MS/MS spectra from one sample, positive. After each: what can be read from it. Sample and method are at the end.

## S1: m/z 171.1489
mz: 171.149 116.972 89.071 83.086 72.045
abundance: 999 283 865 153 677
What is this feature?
Ion C9H19N2O+, likely [M+H]+ of C9H18N2O; structure open. Estimated probability 0.95. RT 10.2 min.
Structure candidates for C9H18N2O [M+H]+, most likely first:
  3-Cyclohexyl-1,1-dimethylurea, CN(C)C(=O)NC1CCCCC1: 0.42
  not listed: 0.58

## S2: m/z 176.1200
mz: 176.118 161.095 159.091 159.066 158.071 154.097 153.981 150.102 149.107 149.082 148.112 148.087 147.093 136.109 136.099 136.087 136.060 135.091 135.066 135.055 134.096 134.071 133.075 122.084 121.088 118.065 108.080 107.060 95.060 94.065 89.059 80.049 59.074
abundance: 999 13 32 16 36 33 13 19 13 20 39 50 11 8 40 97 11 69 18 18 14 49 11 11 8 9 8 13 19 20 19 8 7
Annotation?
Ion formula C10H14N3+; adduct and structure open. Estimated probability 0.92. RT 11.8 min.

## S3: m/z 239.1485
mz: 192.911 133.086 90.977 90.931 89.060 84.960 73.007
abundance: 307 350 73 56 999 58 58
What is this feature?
Fragment formulas: 133.086 C6H13O3+, 89.060 C4H9O2+. Ion formula C10H23O6+; adduct and structure open. Likely class: Organooxygen compounds. Possibly formed in the source. Estimated probability 1.00. RT 7.0 min.

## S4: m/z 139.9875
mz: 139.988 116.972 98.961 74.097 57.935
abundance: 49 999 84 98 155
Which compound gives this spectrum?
Not annotated. RT 8.2 min.

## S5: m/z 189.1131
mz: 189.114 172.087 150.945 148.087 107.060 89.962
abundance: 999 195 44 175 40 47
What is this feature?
Ion formula C10H13N4+; adduct and structure open. Estimated probability 0.98. RT 8.9 min.

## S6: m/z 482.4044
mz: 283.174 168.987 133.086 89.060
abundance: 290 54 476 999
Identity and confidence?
Ion C25H56NO7+, likely [M+NH4]+ of C25H52O7; structure open. Likely class: Organooxygen compounds. Estimated probability 0.98. RT 7.4 min.
Structure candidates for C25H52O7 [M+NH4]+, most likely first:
  CCCCCCCCCCCCCOCCOCCOCCOCCOCCOCCO: 0.30
  CCCCCCCCCCCC(C)OCCOCCOCCOCCOCCOCCO (in silico): 0.04
  CC(C)CCCCCCCCCCOCCOCCOCCOCCOCCOCCO: 0.03
  not listed: 0.63

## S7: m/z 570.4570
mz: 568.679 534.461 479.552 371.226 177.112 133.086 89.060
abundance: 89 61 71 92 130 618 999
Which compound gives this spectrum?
Ion C29H64NO9+, likely [M+NH4]+ of C29H60O9; structure open. Likely class: Organooxygen compounds. Estimated probability 0.95. RT 7.3 min.
Structure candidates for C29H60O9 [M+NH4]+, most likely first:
  CCCCCCCCCCCC(C)OCCOCCOCCOCCOCCOCCOCCOCCO: 0.26
  CCCCCCCCCCCCCOCCOCCOCCOCCOCCOCCOCCOCCO: 0.14
  CCCCCCCCCCC(CC)OCCOCCOCCOCCOCCOCCOCCOCCO (in silico): 0.04
  CCCCCCC(CCCCCC)OCCOCCOCCOCCOCCOCCOCCOCCO (in silico): 0.03
  not listed: 0.53

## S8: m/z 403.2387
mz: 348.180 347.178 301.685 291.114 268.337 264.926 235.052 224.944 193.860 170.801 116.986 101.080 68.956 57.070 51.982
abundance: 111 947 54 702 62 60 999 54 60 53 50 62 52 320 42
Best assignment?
Ion C24H36O3P+, likely [M+H]+ of C24H35O3P; structure open. Likely class: Benzene and substituted derivatives. Estimated probability 0.96. RT 9.1 min.
Structure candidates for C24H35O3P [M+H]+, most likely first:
  CC(C)(C)c1ccc(OP(O)Oc2ccc(C(C)(C)C)cc2C(C)(C)C)cc1: 0.12
  CC(C)(C)c1ccc(OP(O)Oc2ccccc2C(C)(C)C)c(C(C)(C)C)c1: 0.09
  CCCCOP(Oc1ccc(C(C)(C)C)cc1)Oc1ccc(C(C)(C)C)cc1 (in silico): 0.04
  not listed: 0.75

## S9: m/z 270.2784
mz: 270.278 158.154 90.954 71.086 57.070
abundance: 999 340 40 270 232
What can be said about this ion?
Ion C17H36NO+, likely [M+H]+ of C17H35NO; structure open. Estimated probability 0.97. RT 7.8 min.
Structure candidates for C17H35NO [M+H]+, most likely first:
  N,N-bis(2-ethylhexyl)formamide, CCCCC(CC)CN(C=O)CC(CC)CCCC: 0.28
  N,N-dioctylformamide, CCCCCCCCN(C=O)CCCCCCCC: 0.06
  N-octylnonanamide, CCCCCCCCNC(=O)CCCCCCCC: 0.04
  not listed: 0.62

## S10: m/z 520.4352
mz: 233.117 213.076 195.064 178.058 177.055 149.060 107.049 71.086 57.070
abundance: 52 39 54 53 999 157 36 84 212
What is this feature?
Main product ions: 233.117 C14H17O3+, 195.064 C10H11O4+, 177.055 C10H9O3+, 149.060 C9H9O2+, 71.086 C5H11+, 57.070 C4H9+. Ion C32H58NO4+, likely [M+NH4]+ of C32H54O4; structure open. Estimated probability 0.98. RT 10.0 min.

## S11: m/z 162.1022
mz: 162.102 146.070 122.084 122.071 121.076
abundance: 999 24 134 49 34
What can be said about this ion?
Ion formula C9H12N3+; adduct and structure open. Estimated probability 1.00. RT 11.7 min.

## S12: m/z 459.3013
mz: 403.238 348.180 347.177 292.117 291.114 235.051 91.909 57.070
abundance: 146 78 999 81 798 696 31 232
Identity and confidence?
Ion C28H44O3P+, likely [M+H]+ of C28H43O3P; structure open. Likely class: Benzene and substituted derivatives. Estimated probability 0.90. RT 9.1 min.
Structure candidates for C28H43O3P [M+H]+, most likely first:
  bis(2,4-ditert-butylphenyl) hydrogen phosphite, CC(C)(C)c1ccc(OP(O)Oc2ccc(C(C)(C)C)cc2C(C)(C)C)c(C(C)(C)C)c1: 0.49
  bis(3,5-ditert-butylphenyl) hydrogen phosphite, CC(C)(C)c1cc(OP(O)Oc2cc(C(C)(C)C)cc(C(C)(C)C)c2)cc(C(C)(C)C)c1: 0.03
  bis(3,4-ditert-butylphenyl) hydrogen phosphite, CC(C)(C)c1ccc(OP(O)Oc2ccc(C(C)(C)C)c(C(C)(C)C)c2)cc1C(C)(C)C: 0.03
  not listed: 0.45

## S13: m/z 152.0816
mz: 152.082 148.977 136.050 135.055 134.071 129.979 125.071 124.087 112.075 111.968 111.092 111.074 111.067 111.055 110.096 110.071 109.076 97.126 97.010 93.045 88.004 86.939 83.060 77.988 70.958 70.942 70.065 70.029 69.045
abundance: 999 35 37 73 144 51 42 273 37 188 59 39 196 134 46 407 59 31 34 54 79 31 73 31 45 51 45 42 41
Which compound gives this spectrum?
Peaks explained: 134.071 C7H8N3+, 124.087 C6H10N3+, 110.071 C5H8N3+. Ion formula C7H10N3O+; adduct and structure open. Estimated probability 1.00. RT 8.9 min.

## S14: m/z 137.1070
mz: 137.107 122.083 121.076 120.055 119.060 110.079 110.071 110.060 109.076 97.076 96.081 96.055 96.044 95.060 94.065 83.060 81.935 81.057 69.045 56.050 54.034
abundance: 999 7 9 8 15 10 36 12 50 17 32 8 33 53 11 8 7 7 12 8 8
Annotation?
Ion formula C8H13N2+; adduct and structure open. Estimated probability 0.98. RT 11.7 min.

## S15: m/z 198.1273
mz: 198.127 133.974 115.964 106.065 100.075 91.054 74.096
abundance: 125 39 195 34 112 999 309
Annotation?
Ion formula C14H16N+; adduct and structure open. Estimated probability 1.00. RT 9.0 min.

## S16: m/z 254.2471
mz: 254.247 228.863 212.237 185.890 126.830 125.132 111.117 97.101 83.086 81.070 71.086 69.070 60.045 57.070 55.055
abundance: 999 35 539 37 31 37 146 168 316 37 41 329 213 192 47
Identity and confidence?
Ion formula C16H32NO+; adduct and structure open. Estimated probability 1.00. RT 11.7 min.

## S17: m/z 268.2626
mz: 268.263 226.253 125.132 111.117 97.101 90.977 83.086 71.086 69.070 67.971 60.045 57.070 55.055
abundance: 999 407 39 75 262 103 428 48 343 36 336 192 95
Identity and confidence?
Ion formula probably C17H34NO+. Estimated probability 0.88. RT 11.7 min.

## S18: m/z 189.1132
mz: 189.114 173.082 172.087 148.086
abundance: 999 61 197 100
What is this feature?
Peaks explained: 172.087 C10H10N3+, 148.086 C8H10N3+. Ion formula C10H13N4+; adduct and structure open. Estimated probability 0.99. RT 8.4 min.

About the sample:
MS platform: Q Exactive
Run type: blank
Title: ABX 3D Mouse Plates 22-28
MassIVE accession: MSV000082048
